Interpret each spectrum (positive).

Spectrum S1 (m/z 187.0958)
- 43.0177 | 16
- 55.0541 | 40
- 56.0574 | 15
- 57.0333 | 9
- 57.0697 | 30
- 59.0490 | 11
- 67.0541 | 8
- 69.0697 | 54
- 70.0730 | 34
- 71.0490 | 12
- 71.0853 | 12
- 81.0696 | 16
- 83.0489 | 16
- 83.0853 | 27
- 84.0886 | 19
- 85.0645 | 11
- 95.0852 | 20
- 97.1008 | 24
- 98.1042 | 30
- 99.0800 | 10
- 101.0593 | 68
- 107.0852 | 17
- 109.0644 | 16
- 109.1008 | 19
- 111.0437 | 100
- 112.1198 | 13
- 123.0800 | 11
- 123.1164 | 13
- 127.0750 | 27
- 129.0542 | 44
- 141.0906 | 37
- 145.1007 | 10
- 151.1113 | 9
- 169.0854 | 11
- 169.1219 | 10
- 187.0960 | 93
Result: Composition C9H15O4+; not identified further. (p = 1.00). Eluted at 2.4 min.
Peaks: 43.0177: C2H3O+; 55.0541: C4H7+; 57.0333: C3H5O+; 57.0697: C4H9+; 59.0490: C3H7O+; 67.0541: C5H7+; 69.0697: C5H9+; 71.0490: C4H7O+; 71.0853: C5H11+; 81.0696: C6H9+; 83.0489: C5H7O+; 83.0853: C6H11+; 85.0645: C5H9O+; 95.0852: C7H11+; 97.1008: C7H13+; 99.0800: C6H11O+; 101.0593: C5H9O2+; 107.0852: C8H11+; 109.0644: C7H9O+; 109.1008: C8H13+; 111.0437: C6H7O2+; 123.0800: C8H11O+; 127.0750: C7H11O2+; 129.0542: C6H9O3+; 141.0906: C8H13O2+; 169.0854: C9H13O3+; 187.0960: precursor

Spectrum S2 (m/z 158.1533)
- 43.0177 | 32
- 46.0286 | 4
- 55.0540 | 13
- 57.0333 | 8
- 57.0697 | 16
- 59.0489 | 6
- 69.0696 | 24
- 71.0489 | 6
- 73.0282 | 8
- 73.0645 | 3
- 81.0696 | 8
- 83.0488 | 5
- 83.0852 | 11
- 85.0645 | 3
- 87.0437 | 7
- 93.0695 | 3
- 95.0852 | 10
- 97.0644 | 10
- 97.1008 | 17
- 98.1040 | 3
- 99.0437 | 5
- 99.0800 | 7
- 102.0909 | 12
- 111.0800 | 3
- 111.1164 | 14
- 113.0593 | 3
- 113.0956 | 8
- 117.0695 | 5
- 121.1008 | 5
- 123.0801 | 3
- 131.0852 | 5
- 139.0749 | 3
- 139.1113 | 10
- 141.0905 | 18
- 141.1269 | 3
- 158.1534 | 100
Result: Ion C9H20NO+, likely [M+H]+ of C9H19NO; structure open. (p = 0.98). Eluted at 2.4 min.
Peaks: 43.0177: C2H3O+; 46.0286: CH4NO+; 55.0540: C4H7+; 57.0333: C3H5O+; 57.0697: C4H9+; 59.0489: C3H7O+; 69.0696: C5H9+; 71.0489: C4H7O+; 73.0645: C4H9O+; 81.0696: C6H9+; 83.0488: C5H7O+; 83.0852: C6H11+; 85.0645: C5H9O+; 95.0852: C7H11+; 97.1008: C7H13+; 99.0800: C6H11O+; 102.0909: C5H12NO+; 111.1164: C8H15+; 113.0956: C7H13O+; 141.1269: C9H17O+; 158.1534: precursor

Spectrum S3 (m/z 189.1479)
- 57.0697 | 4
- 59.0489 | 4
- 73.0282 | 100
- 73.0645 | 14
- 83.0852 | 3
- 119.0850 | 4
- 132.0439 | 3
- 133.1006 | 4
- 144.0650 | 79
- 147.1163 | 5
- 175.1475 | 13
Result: Ion C10H21O3+, likely [M+H]+ of C10H20O3; structure open. (p = 0.97). Eluted at 2.4 min.
Peaks: 59.0489: C3H7O+; 73.0282: C3H5O2+; 73.0645: C4H9O+

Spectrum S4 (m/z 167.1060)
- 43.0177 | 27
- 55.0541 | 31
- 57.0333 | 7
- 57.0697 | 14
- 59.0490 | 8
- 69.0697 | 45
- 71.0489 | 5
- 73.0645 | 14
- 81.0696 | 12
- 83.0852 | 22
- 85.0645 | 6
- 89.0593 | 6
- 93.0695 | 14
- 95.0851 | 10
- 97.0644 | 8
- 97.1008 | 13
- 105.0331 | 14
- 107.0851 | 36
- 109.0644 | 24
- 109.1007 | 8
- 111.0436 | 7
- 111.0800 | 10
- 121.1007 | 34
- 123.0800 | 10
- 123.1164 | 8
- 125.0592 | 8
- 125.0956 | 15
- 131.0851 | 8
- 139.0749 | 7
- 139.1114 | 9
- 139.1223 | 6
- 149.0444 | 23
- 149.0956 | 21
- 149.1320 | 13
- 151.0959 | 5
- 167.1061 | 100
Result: Composition C10H15O2+; not identified further. (p = 1.00). Eluted at 2.4 min.
Peaks: 43.0177: C2H3O+; 55.0541: C4H7+; 57.0333: C3H5O+; 57.0697: C4H9+; 59.0490: C3H7O+; 69.0697: C5H9+; 71.0489: C4H7O+; 73.0645: C4H9O+; 81.0696: C6H9+; 83.0852: C6H11+; 85.0645: C5H9O+; 93.0695: C7H9+; 95.0851: C7H11+; 97.0644: C6H9O+; 97.1008: C7H13+; 105.0331: C7H5O+; 107.0851: C8H11+; 109.0644: C7H9O+; 109.1007: C8H13+; 111.0436: C6H7O2+; 111.0800: C7H11O+; 121.1007: C9H13+; 123.0800: C8H11O+; 123.1164: C9H15+; 125.0592: C7H9O2+; 125.0956: C8H13O+; 131.0851: C10H11+; 139.0749: C8H11O2+; 139.1114: C9H15O+; 149.0956: C10H13O+; 167.1061: precursor

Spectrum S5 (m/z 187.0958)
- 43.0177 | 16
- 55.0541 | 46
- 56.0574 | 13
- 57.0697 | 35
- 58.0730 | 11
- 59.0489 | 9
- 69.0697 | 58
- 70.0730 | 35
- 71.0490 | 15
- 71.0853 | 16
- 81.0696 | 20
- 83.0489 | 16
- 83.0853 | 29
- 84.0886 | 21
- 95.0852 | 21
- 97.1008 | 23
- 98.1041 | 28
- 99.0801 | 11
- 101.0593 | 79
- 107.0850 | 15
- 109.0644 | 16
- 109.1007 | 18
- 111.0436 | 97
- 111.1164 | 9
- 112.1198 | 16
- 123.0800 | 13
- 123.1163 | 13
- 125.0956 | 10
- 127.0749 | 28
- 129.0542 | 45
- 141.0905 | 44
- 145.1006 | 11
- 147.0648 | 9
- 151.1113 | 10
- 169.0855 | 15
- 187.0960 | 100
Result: Composition C9H15O4+; not identified further. (p = 1.00). Eluted at 2.4 min.
Peaks: 43.0177: C2H3O+; 55.0541: C4H7+; 57.0697: C4H9+; 59.0489: C3H7O+; 69.0697: C5H9+; 71.0490: C4H7O+; 71.0853: C5H11+; 81.0696: C6H9+; 83.0489: C5H7O+; 83.0853: C6H11+; 95.0852: C7H11+; 97.1008: C7H13+; 99.0801: C6H11O+; 101.0593: C5H9O2+; 107.0850: C8H11+; 109.0644: C7H9O+; 109.1007: C8H13+; 111.0436: C6H7O2+; 123.0800: C8H11O+; 125.0956: C8H13O+; 127.0749: C7H11O2+; 129.0542: C6H9O3+; 141.0905: C8H13O2+; 147.0648: C6H11O4+; 169.0855: C9H13O3+; 187.0960: precursor

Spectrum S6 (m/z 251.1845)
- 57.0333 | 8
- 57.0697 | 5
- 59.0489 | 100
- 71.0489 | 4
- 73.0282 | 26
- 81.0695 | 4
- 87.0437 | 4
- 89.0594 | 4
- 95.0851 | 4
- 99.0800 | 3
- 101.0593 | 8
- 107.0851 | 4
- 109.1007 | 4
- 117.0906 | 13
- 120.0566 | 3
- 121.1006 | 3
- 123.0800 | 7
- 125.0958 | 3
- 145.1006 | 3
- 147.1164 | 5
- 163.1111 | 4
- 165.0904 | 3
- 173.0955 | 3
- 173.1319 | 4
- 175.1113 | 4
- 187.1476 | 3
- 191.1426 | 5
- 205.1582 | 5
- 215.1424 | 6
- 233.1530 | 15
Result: Ion C12H27O5+, likely [M+H]+ of C12H26O5; structure open. Class: Organooxygen compounds. (p = 0.98). Eluted at 2.4 min.
Possible structures for C12H26O5 [M+H]+ (probability): Tetrapropylene glycol, CC(O)COC(C)COC(C)COC(C)CO, p=42%; CC(O)COC(C)COCC(C)OCC(C)O, p=6%; CCC(O)OC(C)COCC(C)OC(O)CC, p=6%; CC(O)COCC(C)OC(C)COCC(C)O, p=3%; 3-[3-[3-(3-hydroxypropoxy)propoxy]propoxy]propan-1-ol, OCCCOCCCOCCCOCCCO, p=3%; something else, p=40%
Peaks: 57.0333: C3H5O+; 57.0697: C4H9+; 59.0489: C3H7O+; 73.0282: C3H5O2+; 87.0437: C4H7O2+; 89.0594: C4H9O2+; 101.0593: C5H9O2+; 117.0906: C6H13O2+; 123.0800: C8H11O+; 147.1164: C11H15+

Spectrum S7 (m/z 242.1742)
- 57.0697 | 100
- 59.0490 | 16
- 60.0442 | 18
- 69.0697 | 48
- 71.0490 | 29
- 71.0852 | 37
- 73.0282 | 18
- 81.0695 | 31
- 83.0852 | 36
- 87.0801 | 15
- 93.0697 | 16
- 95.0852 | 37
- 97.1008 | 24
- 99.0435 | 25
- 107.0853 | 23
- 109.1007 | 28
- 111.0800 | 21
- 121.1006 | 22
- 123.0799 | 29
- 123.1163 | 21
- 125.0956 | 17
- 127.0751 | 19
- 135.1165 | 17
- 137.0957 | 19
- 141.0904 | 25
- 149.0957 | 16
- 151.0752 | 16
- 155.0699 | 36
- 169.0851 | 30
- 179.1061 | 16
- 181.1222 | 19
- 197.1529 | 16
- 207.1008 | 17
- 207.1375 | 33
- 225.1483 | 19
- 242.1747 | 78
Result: Composition C13H24NO3+; not identified further. (p = 0.98). Eluted at 2.4 min.
Peaks: 57.0697: C4H9+; 59.0490: C3H7O+; 69.0697: C5H9+; 71.0490: C4H7O+; 71.0852: C5H11+; 73.0282: C3H5O2+; 81.0695: C6H9+; 83.0852: C6H11+; 87.0801: C5H11O+; 93.0697: C7H9+; 95.0852: C7H11+; 97.1008: C7H13+; 99.0435: C5H7O2+; 107.0853: C8H11+; 109.1007: C8H13+; 111.0800: C7H11O+; 121.1006: C9H13+; 123.0799: C8H11O+; 123.1163: C9H15+; 125.0956: C8H13O+; 127.0751: C7H11O2+; 135.1165: C10H15+; 137.0957: C9H13O+; 141.0904: C8H13O2+; 149.0957: C10H13O+; 155.0699: C8H11O3+; 169.0851: C9H13O3+; 179.1061: C11H15O2+; 181.1222: C11H17O2+; 197.1529: C12H21O2+; 207.1375: C13H19O2+; 225.1483: C13H21O3+; 242.1747: precursor

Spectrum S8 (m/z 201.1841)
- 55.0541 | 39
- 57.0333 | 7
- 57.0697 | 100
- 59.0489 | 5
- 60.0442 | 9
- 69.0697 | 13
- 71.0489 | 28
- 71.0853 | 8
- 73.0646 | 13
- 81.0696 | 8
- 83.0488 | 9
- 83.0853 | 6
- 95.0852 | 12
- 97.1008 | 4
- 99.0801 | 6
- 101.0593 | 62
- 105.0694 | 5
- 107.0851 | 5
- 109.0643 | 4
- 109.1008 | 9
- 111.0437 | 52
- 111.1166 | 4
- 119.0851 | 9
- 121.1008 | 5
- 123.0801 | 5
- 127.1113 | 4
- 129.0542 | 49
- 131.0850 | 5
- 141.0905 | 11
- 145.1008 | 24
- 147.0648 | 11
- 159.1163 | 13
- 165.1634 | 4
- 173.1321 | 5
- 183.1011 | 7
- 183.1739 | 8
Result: Ion C12H25O2+, likely [M+H]+ of C12H24O2; structure open. (p = 0.99). Eluted at 2.4 min.
Peaks: 55.0541: C4H7+; 57.0333: C3H5O+; 57.0697: C4H9+; 59.0489: C3H7O+; 69.0697: C5H9+; 71.0489: C4H7O+; 71.0853: C5H11+; 73.0646: C4H9O+; 81.0696: C6H9+; 83.0488: C5H7O+; 83.0853: C6H11+; 95.0852: C7H11+; 97.1008: C7H13+; 99.0801: C6H11O+; 101.0593: C5H9O2+; 107.0851: C8H11+; 109.1008: C8H13+; 111.1166: C8H15+; 121.1008: C9H13+; 127.1113: C8H15O+; 165.1634: C12H21+; 183.1739: C12H23O+

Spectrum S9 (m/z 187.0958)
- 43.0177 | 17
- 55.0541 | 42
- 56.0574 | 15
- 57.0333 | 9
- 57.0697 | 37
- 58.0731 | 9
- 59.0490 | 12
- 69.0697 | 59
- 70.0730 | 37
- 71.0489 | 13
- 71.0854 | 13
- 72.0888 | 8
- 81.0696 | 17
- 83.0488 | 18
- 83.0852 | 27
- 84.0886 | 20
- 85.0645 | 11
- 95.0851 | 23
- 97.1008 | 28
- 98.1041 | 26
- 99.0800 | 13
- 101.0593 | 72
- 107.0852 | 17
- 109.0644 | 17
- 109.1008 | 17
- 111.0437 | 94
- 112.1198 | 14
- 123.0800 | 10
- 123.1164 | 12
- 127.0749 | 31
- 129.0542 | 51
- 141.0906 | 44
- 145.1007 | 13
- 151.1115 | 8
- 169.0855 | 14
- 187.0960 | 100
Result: Composition C9H15O4+; not identified further. (p = 1.00). Eluted at 2.4 min.
Peaks: 43.0177: C2H3O+; 55.0541: C4H7+; 57.0333: C3H5O+; 57.0697: C4H9+; 59.0490: C3H7O+; 69.0697: C5H9+; 71.0489: C4H7O+; 71.0854: C5H11+; 81.0696: C6H9+; 83.0488: C5H7O+; 83.0852: C6H11+; 85.0645: C5H9O+; 95.0851: C7H11+; 97.1008: C7H13+; 99.0800: C6H11O+; 101.0593: C5H9O2+; 107.0852: C8H11+; 109.0644: C7H9O+; 109.1008: C8H13+; 111.0437: C6H7O2+; 123.0800: C8H11O+; 127.0749: C7H11O2+; 129.0542: C6H9O3+; 141.0906: C8H13O2+; 169.0855: C9H13O3+; 187.0960: precursor

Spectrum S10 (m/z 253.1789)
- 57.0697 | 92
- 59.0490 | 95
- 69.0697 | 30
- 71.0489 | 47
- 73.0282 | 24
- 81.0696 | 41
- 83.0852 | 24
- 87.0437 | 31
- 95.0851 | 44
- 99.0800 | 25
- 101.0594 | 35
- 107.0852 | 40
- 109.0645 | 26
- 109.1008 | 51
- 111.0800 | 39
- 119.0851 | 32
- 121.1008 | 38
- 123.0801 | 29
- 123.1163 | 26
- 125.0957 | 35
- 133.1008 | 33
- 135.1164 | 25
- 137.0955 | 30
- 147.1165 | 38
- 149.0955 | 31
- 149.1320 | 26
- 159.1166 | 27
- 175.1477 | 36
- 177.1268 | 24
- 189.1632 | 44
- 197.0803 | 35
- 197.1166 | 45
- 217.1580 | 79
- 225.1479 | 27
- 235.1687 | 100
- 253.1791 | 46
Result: Ion C15H25O3+, likely [M+H]+ of C15H24O3; structure open. (p = 0.97). Eluted at 2.4 min.
Peaks: 57.0697: C4H9+; 59.0490: C3H7O+; 69.0697: C5H9+; 71.0489: C4H7O+; 73.0282: C3H5O2+; 81.0696: C6H9+; 83.0852: C6H11+; 87.0437: C4H7O2+; 95.0851: C7H11+; 99.0800: C6H11O+; 101.0594: C5H9O2+; 107.0852: C8H11+; 109.0645: C7H9O+; 109.1008: C8H13+; 111.0800: C7H11O+; 119.0851: C9H11+; 121.1008: C9H13+; 123.0801: C8H11O+; 123.1163: C9H15+; 125.0957: C8H13O+; 135.1164: C10H15+; 137.0955: C9H13O+; 147.1165: C11H15+; 149.0955: C10H13O+; 149.1320: C11H17+; 159.1166: C12H15+; 175.1477: C13H19+; 177.1268: C12H17O+; 189.1632: C14H21+; 197.1166: C11H17O3+; 217.1580: C15H21O+; 225.1479: C13H21O3+; 235.1687: C15H23O2+; 253.1791: precursor

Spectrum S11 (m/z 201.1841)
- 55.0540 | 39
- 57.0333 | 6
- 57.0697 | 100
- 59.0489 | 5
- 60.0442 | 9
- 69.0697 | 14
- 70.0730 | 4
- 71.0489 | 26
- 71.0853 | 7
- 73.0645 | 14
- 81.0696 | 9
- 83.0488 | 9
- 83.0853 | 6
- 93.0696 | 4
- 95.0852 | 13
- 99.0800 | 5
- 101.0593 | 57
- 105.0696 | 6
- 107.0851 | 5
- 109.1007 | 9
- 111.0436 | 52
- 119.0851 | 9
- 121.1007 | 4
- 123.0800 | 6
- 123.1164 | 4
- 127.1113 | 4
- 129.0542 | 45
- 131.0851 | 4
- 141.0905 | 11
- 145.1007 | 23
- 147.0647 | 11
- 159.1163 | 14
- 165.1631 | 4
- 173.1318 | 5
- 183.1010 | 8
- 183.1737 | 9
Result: Ion C12H25O2+, likely [M+H]+ of C12H24O2; structure open. (p = 0.99). Eluted at 2.5 min.
Peaks: 55.0540: C4H7+; 57.0333: C3H5O+; 57.0697: C4H9+; 59.0489: C3H7O+; 69.0697: C5H9+; 71.0489: C4H7O+; 71.0853: C5H11+; 73.0645: C4H9O+; 81.0696: C6H9+; 83.0488: C5H7O+; 83.0853: C6H11+; 93.0696: C7H9+; 95.0852: C7H11+; 99.0800: C6H11O+; 101.0593: C5H9O2+; 107.0851: C8H11+; 109.1007: C8H13+; 121.1007: C9H13+; 123.1164: C9H15+; 127.1113: C8H15O+; 165.1631: C12H21+; 183.1737: C12H23O+

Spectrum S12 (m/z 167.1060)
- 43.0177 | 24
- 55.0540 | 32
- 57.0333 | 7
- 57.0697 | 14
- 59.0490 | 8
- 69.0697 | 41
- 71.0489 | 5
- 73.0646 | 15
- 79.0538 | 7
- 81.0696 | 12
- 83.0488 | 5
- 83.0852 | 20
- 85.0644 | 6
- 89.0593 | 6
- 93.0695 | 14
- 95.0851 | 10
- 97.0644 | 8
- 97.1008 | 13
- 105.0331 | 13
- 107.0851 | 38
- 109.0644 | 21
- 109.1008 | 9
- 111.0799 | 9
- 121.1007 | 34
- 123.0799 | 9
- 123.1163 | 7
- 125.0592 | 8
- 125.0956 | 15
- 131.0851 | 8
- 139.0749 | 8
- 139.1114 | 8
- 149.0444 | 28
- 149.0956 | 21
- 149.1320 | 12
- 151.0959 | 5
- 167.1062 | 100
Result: Ion C10H15O2+, likely [M+H]+ of C10H14O2; structure open. (p = 0.95). Eluted at 2.5 min.
Peaks: 43.0177: C2H3O+; 55.0540: C4H7+; 57.0333: C3H5O+; 57.0697: C4H9+; 59.0490: C3H7O+; 69.0697: C5H9+; 71.0489: C4H7O+; 73.0646: C4H9O+; 79.0538: C6H7+; 81.0696: C6H9+; 83.0488: C5H7O+; 83.0852: C6H11+; 85.0644: C5H9O+; 93.0695: C7H9+; 95.0851: C7H11+; 97.0644: C6H9O+; 97.1008: C7H13+; 105.0331: C7H5O+; 107.0851: C8H11+; 109.0644: C7H9O+; 109.1008: C8H13+; 111.0799: C7H11O+; 121.1007: C9H13+; 123.0799: C8H11O+; 123.1163: C9H15+; 125.0592: C7H9O2+; 125.0956: C8H13O+; 131.0851: C10H11+; 139.0749: C8H11O2+; 139.1114: C9H15O+; 149.0956: C10H13O+; 167.1062: precursor

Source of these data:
Species: Archangium primigenium
Instrument: Orbitrap Fusion
Method: Orbitrap Fusion
Dataset: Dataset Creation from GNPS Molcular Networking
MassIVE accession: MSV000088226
